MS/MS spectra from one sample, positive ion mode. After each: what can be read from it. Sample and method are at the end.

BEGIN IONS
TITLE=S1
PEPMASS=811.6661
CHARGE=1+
107.0576 14
129.9857 13
154.0690 11
184.0735 100
185.0754 11
204.0618 11 C4H15NO6P+
215.1274 11
264.1054 12
340.9896 13
523.0244 13
531.9913 10
546.0814 10
586.0013 11
594.4237 11
611.0212 11
629.5419 12
673.6465 12
706.0255 10
END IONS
Fragments are those of a sphingomyelin. Mass fits SM 42:3;O2, C47H91N2O6P, as [M+H]+. Only the total of carbons and double bonds is known. It comes off at 87 s.

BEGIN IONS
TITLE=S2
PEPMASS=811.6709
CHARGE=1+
184.0730 100
185.0755 20
207.9999 11 C5H7NO6P+
217.1371 14
298.9297 13
300.9471 12
328.1837 13
363.2903 13
419.0035 12
441.2229 12
444.9763 15
450.2587 11
478.0808 14
569.2278 12
603.5263 12
652.9434 13
724.4677 14
809.3447 12
END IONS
Lipid: SM 42:3;O2 (C47H91N2O6P, [M+H]+). It comes off at 88 s.

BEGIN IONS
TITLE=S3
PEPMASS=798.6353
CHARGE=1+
154.1629 5
176.0618 5
184.0751 100
185.0759 26
218.0932 5 C9H17NO3P+
283.0982 5
301.7859 5
366.1530 5
413.1810 5
528.3163 5
613.5500 6
615.4423 6 C34H64O7P+
681.4708 6
715.9805 5
761.0235 5
794.5984 5
796.5157 5
798.6360 10 precursor
END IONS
[M+H]+ of PC O-38:3, C46H88NO7P (rule-based lipid annotation). Sum composition; the individual chains are not resolved. It comes off at 92 s.

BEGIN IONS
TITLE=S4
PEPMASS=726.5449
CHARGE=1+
109.0994 11
121.1013 10 C9H13+
133.0967 10
146.9829 10
184.0727 100
185.0764 16
308.2920 10
330.2815 10
337.2734 63 C21H37O3+
338.2790 22
339.2925 45 C24H37N+•
361.2715 12 C23H37O3+
390.2782 19
542.4861 19
543.4957 11
585.5219 20 C39H69O3+
666.4794 18
721.5879 11
END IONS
Ion formula C41H77NO7P+; adduct and structure open. Likely class: Glycerophospholipids. Confidence 0.92. It comes off at 133 s.

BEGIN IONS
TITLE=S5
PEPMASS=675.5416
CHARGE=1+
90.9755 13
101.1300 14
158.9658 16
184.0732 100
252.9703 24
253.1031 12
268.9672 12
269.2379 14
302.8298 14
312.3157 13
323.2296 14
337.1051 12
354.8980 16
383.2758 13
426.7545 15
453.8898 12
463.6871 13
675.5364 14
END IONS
Fragments are those of a sphingomyelin. Mass fits SM 32:1;O2, C37H75N2O6P, as [M+H]+. Sum composition; the individual chains are not resolved. It comes off at 171 s.

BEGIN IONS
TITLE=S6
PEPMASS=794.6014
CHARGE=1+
86.0957 8 C5H12N+
132.9851 8
176.0639 12
184.0724 100
185.0717 7
186.0833 8
223.9558 8
233.0209 17 C8H10O6P+
245.7249 7
293.8844 8
361.7869 8
420.8800 9
589.5529 12 C39H73O3+
611.5312 7
735.5224 18
737.5192 10
737.5563 10
794.5964 20 precursor
END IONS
Lipid: PC O-38:5 (C46H84NO7P, [M+H]+). It comes off at 219 s.

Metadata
Instrument: maXis
Method: C18 reversed-phase, positive ESI, maXis qTOF
Run type: blank
Data set: Cross Sectional CF Sputum Samples
